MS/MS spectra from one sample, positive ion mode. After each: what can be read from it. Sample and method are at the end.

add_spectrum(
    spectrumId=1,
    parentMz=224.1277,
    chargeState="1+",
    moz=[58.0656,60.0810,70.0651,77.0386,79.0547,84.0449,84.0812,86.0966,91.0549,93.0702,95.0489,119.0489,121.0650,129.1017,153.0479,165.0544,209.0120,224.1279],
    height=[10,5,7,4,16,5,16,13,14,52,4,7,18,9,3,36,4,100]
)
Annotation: Ion formula C12H18NO3+; adduct and structure open. Elutes at 80 s. CE 40.
Peak formulas, by exact mass: 224.1279 C12H18NO3+ (precursor); 165.0544 C9H9O3+ (C3H9N lost); 121.0650 C8H9O+; 119.0489 C8H7O+; 95.0489 C6H7O+; 93.0702 C7H9+; 91.0549 C7H7+; 86.0966 C5H12N+; 84.0812 C5H10N+; 84.0449 C4H6NO+; 79.0547 C6H7+; 77.0386 C6H5+; 70.0651 C4H8N+; 60.0810 C3H10N+; 58.0656 C3H8N+
Candidates for C12H18NO3 [M]+, with the chance of each: tyrosine betaine, C[N+](C)(C)C(Cc1ccc(O)cc1)C(=O)O (0.10); C[N+](C)(C)CC(OC(=O)O)c1ccccc1 (in silico) (0.05); other (0.85)

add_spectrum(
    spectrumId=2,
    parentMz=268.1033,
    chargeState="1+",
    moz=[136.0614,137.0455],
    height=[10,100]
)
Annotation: Likely formula C10H13N5O4 ([M+H]+, ion C10H14N5O4+). Likely class: Purine nucleosides. Elutes at 80 s. CE 40.
Peak formulas, by exact mass: 137.0455 C5H5N4O+; 136.0614 C5H6N5+
Candidates for C10H13N5O4 [M+H]+, with the chance of each: Adenosine, Nc1ncnc2c1ncn2C1OC(CO)C(O)C1O (0.22); NCC1OC(n2cnc3c(=O)[nH]cnc32)C(O)C1O (0.05); Nc1nncc2c1ncn2C1OC(CO)C(O)C1O (0.03); NC1(n2cnc3c(=O)[nH]cnc32)OC(CO)CC1O (0.03); other (0.67)

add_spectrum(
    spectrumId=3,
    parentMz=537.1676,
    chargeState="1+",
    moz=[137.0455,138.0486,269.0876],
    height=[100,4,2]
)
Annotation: Ion formula C20H25N8O10+; adduct and structure open. Elutes at 80 s. CE 40.
Candidates for C10H12N4O5 [2M+H]+, with the chance of each: Inosine, O=c1nc[nH]c2c1ncn2C1OC(CO)C(O)C1O (0.30); Allopurinol riboside, OCC1OC(n2ncc3c(O)ncnc32)C(O)C1O (0.05); other (0.65)

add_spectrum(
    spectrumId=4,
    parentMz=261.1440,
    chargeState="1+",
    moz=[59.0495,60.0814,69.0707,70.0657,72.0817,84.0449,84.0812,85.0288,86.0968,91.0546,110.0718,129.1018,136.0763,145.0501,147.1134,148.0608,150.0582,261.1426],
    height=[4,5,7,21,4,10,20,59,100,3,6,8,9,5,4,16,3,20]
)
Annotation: [M+H]+ of C11H20N2O5. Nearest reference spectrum Leu-Glu, CC(C)CC(N)C(=O)NC(CCC(=O)O)C(=O)O; the fit is partial, so an isomer is as likely. Compound class: Organic acids and derivatives / Carboxylic acids and derivatives. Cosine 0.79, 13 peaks. Elutes at 81 s. CE 40.
Peak formulas, by exact mass: 261.1426 C11H21N2O5+ (precursor); 148.0608 C5H10NO4+; 147.1134 C6H15N2O2+; 136.0763 C8H10NO+; 129.1018 C6H13N2O+; 86.0968 C5H12N+; 85.0288 C4H5O2+; 84.0812 C5H10N+; 84.0449 C4H6NO+; 72.0817 C4H10N+; 70.0657 C4H8N+; 69.0707 C5H9+

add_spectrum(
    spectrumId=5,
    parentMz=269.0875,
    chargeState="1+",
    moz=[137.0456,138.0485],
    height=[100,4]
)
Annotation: [M+H]+ of C10H12N4O5: Inosine, O=c1nc[nH]c2c1ncn2C1OC(CO)C(O)C1O. Likely class: Purine nucleosides. Elutes at 81 s. CE 40.
Peak formulas, by exact mass: 137.0456 C5H5N4O+ from *n1cnc2c(=O)nc[nH]c21
Candidates for C10H12N4O5 [M+H]+, with the chance of each: Inosine, O=c1nc[nH]c2c1ncn2C1OC(CO)C(O)C1O (0.91); other (0.09)

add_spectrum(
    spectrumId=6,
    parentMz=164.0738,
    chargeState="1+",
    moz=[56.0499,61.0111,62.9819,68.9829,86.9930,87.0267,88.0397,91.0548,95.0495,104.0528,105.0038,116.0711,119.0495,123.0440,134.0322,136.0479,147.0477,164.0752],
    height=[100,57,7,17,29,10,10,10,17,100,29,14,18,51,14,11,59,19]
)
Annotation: Ion formula C6H14NO2S+; adduct and structure open. Likely class: Carboxylic acids and derivatives. Elutes at 86 s. CE 40.
Peak formulas, by exact mass: 164.0752 C6H14NO2S+ (precursor); 147.0477 C6H11O2S+ (NH3 lost); 116.0711 C5H10NO2+ (CH4S lost); 104.0528 C4H10NS+ (C2H4O2 lost); 95.0495 C6H7O+ (H7NOS lost); 88.0397 C3H6NO2+ (C3H8S lost); 87.0267 C4H7S+ (C2H7NO2 lost); 61.0111 C2H5S+; 56.0499 C3H6N+

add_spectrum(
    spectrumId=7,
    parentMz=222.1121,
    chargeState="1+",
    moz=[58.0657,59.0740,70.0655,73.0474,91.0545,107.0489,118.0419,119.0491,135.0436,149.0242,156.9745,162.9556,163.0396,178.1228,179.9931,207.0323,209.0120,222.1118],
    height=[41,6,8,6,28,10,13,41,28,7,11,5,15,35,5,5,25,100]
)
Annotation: Ion formula C12H16NO3+; adduct and structure open. Elutes at 93 s. CE 40.
Peak formulas, by exact mass: 222.1118 C12H16NO3+ (precursor); 178.1228 C11H16NO+ (CO2 lost); 163.0396 C9H7O3+ (C3H9N lost); 149.0242 C8H5O3+ (C4H11N lost); 135.0436 C8H7O2+ (C4H9NO lost); 119.0491 C8H7O+; 118.0419 C8H6O+•; 107.0489 C7H7O+; 91.0545 C7H7+; 70.0655 C4H8N+; 58.0657 C3H8N+
Candidates for C12H16NO3 [M]+, with the chance of each: C[N+](C)(C)CC(=O)c1ccc(C(=O)O)cc1 (in silico) (0.14); C[N+](C)(C)C(C(=O)O)C(=O)c1ccccc1 (in silico) (0.03); other (0.83)

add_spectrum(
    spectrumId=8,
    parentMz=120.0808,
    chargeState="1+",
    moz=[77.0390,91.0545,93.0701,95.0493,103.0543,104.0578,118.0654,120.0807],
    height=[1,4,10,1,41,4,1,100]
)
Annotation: Ion formula C8H10N+; adduct and structure open. May be an in-source fragment. Elutes at 101 s. CE 40.
Peak formulas, by exact mass: 120.0807 C8H10N+ (precursor); 103.0543 C8H7+ (NH3 lost); 93.0701 C7H9+ (HCN lost); 91.0545 C7H7+ (CH3N lost)

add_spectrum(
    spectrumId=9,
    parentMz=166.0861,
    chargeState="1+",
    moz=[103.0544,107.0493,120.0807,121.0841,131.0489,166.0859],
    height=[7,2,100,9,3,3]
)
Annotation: Ion formula C9H12NO2+; adduct and structure open. Likely class: Carboxylic acids and derivatives. Elutes at 102 s. CE 40.
Peak formulas, by exact mass: 166.0859 C9H12NO2+ (precursor); 120.0807 C8H10N+ (CH2O2 lost); 103.0544 C8H7+ (CH5NO2 lost)

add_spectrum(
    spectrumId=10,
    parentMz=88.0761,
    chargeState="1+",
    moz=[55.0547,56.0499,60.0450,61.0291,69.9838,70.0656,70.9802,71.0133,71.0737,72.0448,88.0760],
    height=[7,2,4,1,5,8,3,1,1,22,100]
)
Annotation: Ion formula C4H10NO+; adduct and structure open. Elutes at 123 s. CE 40.
Peak formulas, by exact mass: 88.0760 C4H10NO+ (precursor); 72.0448 C3H6NO+ (CH4 lost); 70.0656 C4H8N+ (H2O lost); 60.0450 C2H6NO+ (C2H4 lost); 56.0499 C3H6N+ (CH4O lost)
Candidates for C4H9NO [M+H]+, with the chance of each: Isobutyramide, CC(C)C(N)=O (0.34); Dimethylacetamide, CC(=O)N(C)C (0.17); Butyramide, CCCC(N)=O (0.13); 2-amino-2-methylcyclopropan-1-ol, CC1(N)CC1O (0.04); butanal oxime, CCCC=NO (0.04); other (0.28)

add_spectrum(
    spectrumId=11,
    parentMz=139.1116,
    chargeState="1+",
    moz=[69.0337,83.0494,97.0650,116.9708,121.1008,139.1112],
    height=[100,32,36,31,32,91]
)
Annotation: Ion formula C9H15O+; adduct and structure open. Elutes at 126 s. CE 40.
Peak formulas, by exact mass: 139.1112 C9H15O+ (precursor); 121.1008 C9H13+ (H2O lost); 97.0650 C6H9O+ (C3H6 lost); 83.0494 C5H7O+ (C4H8 lost); 69.0337 C4H5O+ (C5H10 lost)

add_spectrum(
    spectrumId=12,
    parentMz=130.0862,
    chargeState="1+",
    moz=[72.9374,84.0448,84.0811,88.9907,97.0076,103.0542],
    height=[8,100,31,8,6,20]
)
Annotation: Ion formula C6H12NO2+; adduct and structure open. Elutes at 128 s. CE 40.
Peak formulas, by exact mass: 84.0811 C5H10N+ (CH2O2 lost); 84.0448 C4H6NO+ (C2H6O lost)

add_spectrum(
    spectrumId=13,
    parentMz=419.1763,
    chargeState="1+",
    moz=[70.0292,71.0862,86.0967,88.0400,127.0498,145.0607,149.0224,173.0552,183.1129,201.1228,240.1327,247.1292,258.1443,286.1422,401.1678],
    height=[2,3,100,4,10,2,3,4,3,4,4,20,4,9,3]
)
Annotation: Likely formula C16H26N4O9 ([M+H]+, ion C16H27N4O9+). Likely class: Polypeptides. Elutes at 132 s. CE 40.
Peak formulas, by exact mass: 247.1292 C10H19N2O5+; 127.0498 C5H7N2O2+; 86.0967 C5H12N+
Candidates for C16H26N4O9 [M+H]+, with the chance of each: CC(C)CC(NC(=O)C(CC(=O)O)NC(=O)CN)C(=O)NC(CC(=O)O)C(=O)O (in silico) (0.07); CC(C)CC(NC(=O)CNC(=O)C(N)CC(=O)O)C(=O)NC(CC(=O)O)C(=O)O (in silico) (0.04); CCC(C)C(NC(=O)C(CC(=O)O)NC(=O)CN)C(=O)NC(CC(=O)O)C(=O)O (in silico) (0.03); other (0.86)

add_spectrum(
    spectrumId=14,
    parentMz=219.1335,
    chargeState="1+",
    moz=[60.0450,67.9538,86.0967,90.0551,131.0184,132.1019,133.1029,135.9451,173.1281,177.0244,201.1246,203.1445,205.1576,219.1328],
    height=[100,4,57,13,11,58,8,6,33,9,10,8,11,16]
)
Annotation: C9H18N2O4, seen as [M+H]+. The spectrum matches Serylleucine, CC(C)CC(NC(=O)C(N)CO)C(=O)O (MSI level 2). A positional isomer or stereoisomer could give the same spectrum. Belongs to Organic acids and derivatives > Carboxylic acids and derivatives. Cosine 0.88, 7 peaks. Elutes at 132 s. CE 40.
Peak formulas, by exact mass: 219.1328 C9H19N2O4+ (precursor); 201.1246 C9H17N2O3+ (H2O lost); 173.1281 C8H17N2O2+ (CH2O2 lost); 132.1019 C6H14NO2+ (C3H5NO2 lost); 90.0551 C3H8NO2+; 86.0967 C5H12N+; 60.0450 C2H6NO+

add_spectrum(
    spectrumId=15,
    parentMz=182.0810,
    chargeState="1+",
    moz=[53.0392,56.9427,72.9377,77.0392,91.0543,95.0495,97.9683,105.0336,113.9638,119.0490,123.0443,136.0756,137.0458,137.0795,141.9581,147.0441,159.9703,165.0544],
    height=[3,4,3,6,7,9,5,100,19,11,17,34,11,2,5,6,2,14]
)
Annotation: Likely formula C9H11NO3 ([M+H]+, ion C9H12NO3+). Elutes at 137 s. CE 40.
Peak formulas, by exact mass: 165.0544 C9H9O3+ (NH3 lost); 147.0441 C9H7O2+ (H2O + NH3 lost); 136.0756 C8H10NO+ (CH2O2 lost); 123.0443 C7H7O2+ (C2H5NO lost); 119.0490 C8H7O+ (CH5NO2 lost); 105.0336 C7H5O+ (C2H7NO2 lost); 95.0495 C6H7O+ (C3H5NO2 lost); 91.0543 C7H7+ (C2H5NO3 lost); 77.0392 C6H5+

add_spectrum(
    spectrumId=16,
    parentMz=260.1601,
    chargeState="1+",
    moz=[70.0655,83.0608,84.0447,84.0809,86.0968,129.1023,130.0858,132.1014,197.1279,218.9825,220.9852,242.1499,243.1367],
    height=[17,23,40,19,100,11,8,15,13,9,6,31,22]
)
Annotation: Likely formula C11H21N3O4 ([M+H]+, ion C11H22N3O4+). Likely class: Carboxylic acids and derivatives. Elutes at 141 s. CE 40.
Peak formulas, by exact mass: 242.1499 C11H20N3O3+ (H2O lost); 197.1279 C10H17N2O2+ (CH5NO2 lost); 132.1014 C6H14NO2+; 130.0858 C6H12NO2+; 129.1023 C6H13N2O+; 86.0968 C5H12N+; 84.0809 C5H10N+; 84.0447 C4H6NO+; 83.0608 C4H7N2+; 70.0655 C4H8N+
Candidates for C11H21N3O4 [M+H]+, with the chance of each: Gln-Ile, CCC(C)C(NC(=O)C(N)CCC(N)=O)C(=O)O (0.15); Gln-Leu, CC(C)CC(NC(=O)C(N)CCC(N)=O)C(=O)O (0.04); other (0.81)

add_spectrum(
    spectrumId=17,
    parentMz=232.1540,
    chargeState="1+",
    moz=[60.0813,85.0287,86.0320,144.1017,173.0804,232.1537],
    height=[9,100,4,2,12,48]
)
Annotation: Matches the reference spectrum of CAR 4:0: C11H21NO4, ion [M+H]+. Belongs to acylcarnitine. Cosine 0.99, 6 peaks. Elutes at 142 s. CE 40.
Peak formulas, by exact mass: 232.1537 C11H22NO4+ (precursor); 173.0804 C8H13O4+ (C3H9N lost); 144.1017 C7H14NO2+ (C4H8O2 lost); 85.0287 C4H5O2+; 60.0813 C3H10N+

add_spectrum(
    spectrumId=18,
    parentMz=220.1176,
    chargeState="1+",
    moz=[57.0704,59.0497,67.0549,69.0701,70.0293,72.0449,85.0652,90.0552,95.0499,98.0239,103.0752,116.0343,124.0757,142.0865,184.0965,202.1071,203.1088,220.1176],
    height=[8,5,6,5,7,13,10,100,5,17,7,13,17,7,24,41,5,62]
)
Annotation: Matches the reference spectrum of pantothenic acid. Formula C9H17NO5, ion [M+H]+, structure CC(C)(CO)C(O)C(=O)NCCC(=O)O. (Organooxygen compounds). Elutes at 146 s. CE 40.
Peak formulas, by exact mass: 220.1176 C9H18NO5+ (precursor); 202.1071 C9H16NO4+ (H2O lost); 184.0965 C9H14NO3+ (2 H2O lost); 142.0865 C7H12NO2+ (C2H6O3 lost); 124.0757 C7H10NO+ (C2H8O4 lost); 116.0343 C4H6NO3+ from *C(=O)NCCC(=O)O; 103.0752 C5H11O2+ from *C(O)C(C)(C)CO; 98.0239 C4H4NO2+; 95.0499 C6H7O+; 90.0552 C3H8NO2+; 85.0652 C5H9O+; 72.0449 C3H6NO+; 70.0293 C3H4NO+; 69.0701 C5H9+; 67.0549 C5H7+; 59.0497 C3H7O+; 57.0704 C4H9+

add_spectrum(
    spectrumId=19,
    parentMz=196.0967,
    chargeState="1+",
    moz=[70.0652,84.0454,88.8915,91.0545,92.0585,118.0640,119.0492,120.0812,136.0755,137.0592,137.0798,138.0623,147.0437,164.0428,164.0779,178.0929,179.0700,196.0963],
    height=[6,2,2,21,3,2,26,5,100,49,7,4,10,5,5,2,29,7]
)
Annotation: Putatively Tyrosine methyl ester (C10H13NO3, [M+H]+): COC(=O)C(N)Cc1ccc(O)cc1. Belongs to Organic acids and derivatives / Carboxylic acids and derivatives. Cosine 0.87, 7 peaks. Elutes at 147 s. CE 40.
Peak formulas, by exact mass: 196.0963 C10H14NO3+ (precursor); 179.0700 C10H11O3+ (NH3 lost); 147.0437 C9H7O2+ (CH7NO lost); 137.0592 C8H9O2+ (C2H5NO lost); 136.0755 C8H10NO+ tyrosine immonium; 119.0492 C8H7O+ (C2H7NO2 lost); 91.0545 C7H7+ benzyl/tropylium

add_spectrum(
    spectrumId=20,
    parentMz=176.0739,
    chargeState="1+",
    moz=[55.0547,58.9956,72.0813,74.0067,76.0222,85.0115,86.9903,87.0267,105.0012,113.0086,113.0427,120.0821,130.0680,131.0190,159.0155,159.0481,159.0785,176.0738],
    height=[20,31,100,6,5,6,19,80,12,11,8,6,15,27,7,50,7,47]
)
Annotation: Likely formula C7H13NO2S ([M+H]+, ion C7H14NO2S+). Likely class: Carboxylic acids and derivatives. Elutes at 148 s. CE 40.
Peak formulas, by exact mass: 176.0738 C7H14NO2S+ (precursor); 159.0481 C7H11O2S+ (NH3 lost); 130.0680 C6H12NS+ (CH2O2 lost); 113.0427 C6H9S+ (CH5NO2 lost); 105.0012 C3H5O2S+ (C4H9N lost); 87.0267 C4H7S+ (C3H7NO2 lost); 86.9903 C3H3OS+ (C4H11NO lost); 85.0115 C4H5S+ (C3H9NO2 lost); 76.0222 C2H6NS+; 74.0067 C2H4NS+; 72.0813 C4H10N+; 58.9956 C2H3S+; 55.0547 C4H7+
Candidates for C7H13NO2S [M+H]+, with the chance of each: 2-propan-2-yl-1,3-thiazolidine-4-carboxylic acid, CC(C)C1NC(C(=O)O)CS1 (0.08); 2-propyl-1,3-thiazolidine-4-carboxylic acid, CCCC1NC(C(=O)O)CS1 (0.08); other (0.84)

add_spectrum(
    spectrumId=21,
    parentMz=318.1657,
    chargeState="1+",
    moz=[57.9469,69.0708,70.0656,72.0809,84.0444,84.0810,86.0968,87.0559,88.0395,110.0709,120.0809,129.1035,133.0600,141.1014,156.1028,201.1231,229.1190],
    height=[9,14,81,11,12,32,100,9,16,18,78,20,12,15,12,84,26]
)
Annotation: Likely formula C13H23N3O6 ([M+H]+, ion C13H24N3O6+). Likely class: Polypeptides. Elutes at 148 s. CE 40.
Peak formulas, by exact mass: 229.1190 C10H17N2O4+ (C3H7NO2 lost); 201.1231 C9H17N2O3+; 156.1028 C8H14NO2+; 141.1014 C7H13N2O+; 133.0600 C4H9N2O3+; 120.0809 C8H10N+; 110.0709 C5H8N3+; 88.0395 C3H6NO2+; 87.0559 C3H7N2O+; 86.0968 C5H12N+; 84.0810 C5H10N+; 84.0444 C4H6NO+; 72.0809 C4H10N+; 70.0656 C4H8N+; 69.0708 C5H9+
Candidates for C13H23N3O6 [M+H]+, with the chance of each: Asp-Ile-Ala, CCC(C)C(NC(=O)C(N)CC(=O)O)C(=O)NC(C)C(=O)O (0.07); Leu-Asp-Ala, CC(C)CC(N)C(=O)NC(CC(=O)O)C(=O)NC(C)C(=O)O (0.03); other (0.90)

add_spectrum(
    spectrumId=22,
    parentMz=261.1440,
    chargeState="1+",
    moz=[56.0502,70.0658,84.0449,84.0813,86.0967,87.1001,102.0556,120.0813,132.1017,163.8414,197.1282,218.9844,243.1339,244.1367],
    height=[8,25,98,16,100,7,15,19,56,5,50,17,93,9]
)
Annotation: Likely formula C11H20N2O5 ([M+H]+, ion C11H21N2O5+). Likely class: Carboxylic acids and derivatives. Elutes at 149 s. CE 40.
Peak formulas, by exact mass: 243.1339 C11H19N2O4+ (H2O lost); 197.1282 C10H17N2O2+ (CH2O2 + H2O lost); 132.1017 C6H14NO2+; 120.0813 C8H10N+; 102.0556 C4H8NO2+; 86.0967 C5H12N+; 84.0813 C5H10N+; 84.0449 C4H6NO+; 70.0658 C4H8N+; 56.0502 C3H6N+
Candidates for C11H20N2O5 [M+H]+, with the chance of each: glutamylisoleucine, CCC(C)C(NC(=O)C(N)CCC(=O)O)C(=O)O (0.43); Glu-Leu, CC(C)CC(NC(=O)C(N)CCC(=O)O)C(=O)O (0.03); gamma-Glu-Ile, CCC(C)C(NC(=O)CCC(N)C(=O)O)C(=O)O (0.03); other (0.51)

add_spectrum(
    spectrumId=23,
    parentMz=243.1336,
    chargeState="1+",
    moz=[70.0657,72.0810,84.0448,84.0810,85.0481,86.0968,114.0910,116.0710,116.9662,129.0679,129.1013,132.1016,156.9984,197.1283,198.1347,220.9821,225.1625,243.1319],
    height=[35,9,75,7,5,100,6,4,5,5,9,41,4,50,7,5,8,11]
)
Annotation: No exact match. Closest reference: Pyroglutamylvaline, CC(C)C(NC(=O)C1CCC(=O)N1)C(=O)O ([M+H]+ 229.1183), shifted by +14.0157 (+CH2). Ion C11H19N2O4+, neutral C11H18N2O4. Reads as one more CH2 (methylated form or homolog). The link is tentative. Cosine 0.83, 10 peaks. Co-elutes with scan 22, which gives this ion as a fragment: possibly formed in the source. Elutes at 150 s. CE 40.
Peak formulas, by exact mass: 243.1319 C11H19N2O4+ (precursor); 197.1283 C10H17N2O2+ (CH2O2 lost); 132.1016 C6H14NO2+; 116.0710 C5H10NO2+; 114.0910 C6H12NO+; 86.0968 C5H12N+; 84.0810 C5H10N+; 84.0448 C4H6NO+; 72.0810 C4H10N+; 70.0657 C4H8N+

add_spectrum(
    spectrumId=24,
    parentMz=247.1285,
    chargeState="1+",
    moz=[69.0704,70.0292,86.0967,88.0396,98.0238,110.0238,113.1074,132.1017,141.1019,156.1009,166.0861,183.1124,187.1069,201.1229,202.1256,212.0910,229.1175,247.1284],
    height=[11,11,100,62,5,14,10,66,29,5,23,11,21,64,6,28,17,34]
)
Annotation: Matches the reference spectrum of aspartylleucine. Formula C10H18N2O5, ion [M+H]+, structure CC(C)CC(NC(=O)C(N)CC(=O)O)C(=O)O. A positional isomer or stereoisomer could give the same spectrum. Elutes at 150 s. CE 40.
Peak formulas, by exact mass: 247.1284 C10H19N2O5+ (precursor); 212.0910 C10H14NO4+ (H2O + NH3 lost); 201.1229 C9H17N2O3+ (CH2O2 lost); 187.1069 C8H15N2O3+ (C2H4O2 lost); 183.1124 C9H15N2O2+ (CH2O2 + H2O lost); 166.0861 C9H12NO2+ (CH7NO3 lost); 141.1019 C7H13N2O+; 132.1017 C6H14NO2+; 113.1074 C6H13N2+; 110.0238 C5H4NO2+; 98.0238 C4H4NO2+; 88.0396 C3H6NO2+; 86.0967 C5H12N+; 70.0292 C3H4NO+; 69.0704 C5H9+

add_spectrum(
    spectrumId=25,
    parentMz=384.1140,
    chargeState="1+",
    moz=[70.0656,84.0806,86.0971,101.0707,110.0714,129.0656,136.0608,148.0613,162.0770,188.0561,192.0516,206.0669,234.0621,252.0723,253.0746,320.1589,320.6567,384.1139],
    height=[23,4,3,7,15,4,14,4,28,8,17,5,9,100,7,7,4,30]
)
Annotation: C14H17N5O8, [M+H]+: S-N6-succinyladenosine or an isomer (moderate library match). O=C(O)CC(Nc1ncnc2c1ncn2C1OC(CO)C(O)C1O)C(=O)O. Class: Nucleosides, nucleotides, and analogues > Purine nucleosides. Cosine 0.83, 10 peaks. Elutes at 151 s. CE 40.
Peak formulas, by exact mass: 384.1139 C14H18N5O8+ (precursor); 234.0621 C9H8N5O3+; 192.0516 C7H6N5O2+; 136.0608 C4H10NO4+

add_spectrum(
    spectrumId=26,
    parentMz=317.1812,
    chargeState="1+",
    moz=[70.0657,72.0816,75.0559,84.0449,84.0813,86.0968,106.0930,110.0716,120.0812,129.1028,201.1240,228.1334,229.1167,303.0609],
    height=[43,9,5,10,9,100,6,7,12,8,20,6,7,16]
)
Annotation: Likely formula C13H24N4O5 ([M+H]+, ion C13H25N4O5+). Elutes at 151 s. CE 40.
Peak formulas, by exact mass: 201.1240 C9H17N2O3+; 129.1028 C6H13N2O+; 120.0812 C8H10N+; 110.0716 C5H8N3+; 86.0968 C5H12N+; 84.0813 C5H10N+; 84.0449 C4H6NO+; 75.0559 C2H7N2O+; 72.0816 C4H10N+; 70.0657 C4H8N+

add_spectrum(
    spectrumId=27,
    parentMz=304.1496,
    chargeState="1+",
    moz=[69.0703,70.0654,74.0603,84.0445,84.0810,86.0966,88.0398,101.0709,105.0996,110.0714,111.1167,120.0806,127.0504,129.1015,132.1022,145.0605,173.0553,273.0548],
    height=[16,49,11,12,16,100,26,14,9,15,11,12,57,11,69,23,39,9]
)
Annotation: Likely formula C12H21N3O6 ([M+H]+, ion C12H22N3O6+). Elutes at 152 s. CE 40.
Peak formulas, by exact mass: 173.0553 C6H9N2O4+; 145.0605 C5H9N2O3+; 132.1022 C6H14NO2+; 129.1015 C6H13N2O+; 127.0504 C5H7N2O2+; 120.0806 C8H10N+; 111.1167 C8H15+; 110.0714 C5H8N3+; 101.0709 C4H9N2O+; 88.0398 C3H6NO2+; 86.0966 C5H12N+; 84.0810 C5H10N+; 84.0445 C4H6NO+; 74.0603 C3H8NO+; 70.0654 C4H8N+; 69.0703 C5H9+
Candidates for C12H21N3O6 [M+H]+, with the chance of each: Gly-Asp-Leu, CC(C)CC(NC(=O)C(CC(=O)O)NC(=O)CN)C(=O)O (0.11); Gly-Asp-Ile, CCC(C)C(NC(=O)C(CC(=O)O)NC(=O)CN)C(=O)O (0.11); other (0.78)

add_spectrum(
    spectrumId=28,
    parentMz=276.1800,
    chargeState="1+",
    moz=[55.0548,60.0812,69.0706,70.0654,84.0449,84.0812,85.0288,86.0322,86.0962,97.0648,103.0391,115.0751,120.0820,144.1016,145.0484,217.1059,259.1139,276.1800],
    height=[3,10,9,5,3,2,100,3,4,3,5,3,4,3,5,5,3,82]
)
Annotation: Fragments are those of a acylcarnitine. Mass fits CAR 6:0;O, C13H25NO5, as [M+H]+. The places of the oxygens and of any double bond are not determined. Elutes at 153 s. CE 40.
Peak formulas, by exact mass: 276.1800 C13H26NO5+ (precursor); 103.0391 C4H7O3+; 85.0288 C4H5O2+; 70.0654 C4H8N+; 69.0706 C5H9+; 60.0812 C3H10N+

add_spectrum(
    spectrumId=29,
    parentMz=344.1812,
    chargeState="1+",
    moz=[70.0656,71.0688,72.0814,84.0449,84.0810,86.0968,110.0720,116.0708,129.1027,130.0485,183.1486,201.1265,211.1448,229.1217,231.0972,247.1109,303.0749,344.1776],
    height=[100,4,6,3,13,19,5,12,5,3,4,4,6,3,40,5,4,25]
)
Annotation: Likely formula C15H25N3O6 ([M+H]+, ion C15H26N3O6+). Likely class: Polypeptides. Elutes at 154 s. CE 40.
Peak formulas, by exact mass: 231.0972 C9H15N2O5+; 211.1448 C11H19N2O2+; 129.1027 C6H13N2O+; 116.0708 C5H10NO2+; 110.0720 C5H8N3+; 86.0968 C5H12N+; 84.0810 C5H10N+; 72.0814 C4H10N+; 70.0656 C4H8N+
Candidates for C15H25N3O6 [M+H]+, with the chance of each: Ile-Asp-Pro, CCC(C)C(N)C(=O)NC(CC(=O)O)C(=O)N1CCCC1C(=O)O (0.49); Leu-Asp-Pro, CC(C)CC(N)C(=O)NC(CC(=O)O)C(=O)N1CCCC1C(=O)O (0.11); other (0.40)

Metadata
Organism or sample type: Homo sapiens
Acquired on: Thermo Q Exactive HF-X Orbitrap
Run details: genotype: ESRP1 knockdown (shRNA); material: gastric cancer cells; method: positive ion mode; strain: SNU-668 Erastin-resistant; treatment: Knockout; chromatography: Reversed phase; ACQUITY UPLC HSS T3 (100 x 2.1 mm, 1.8 µm)
Project: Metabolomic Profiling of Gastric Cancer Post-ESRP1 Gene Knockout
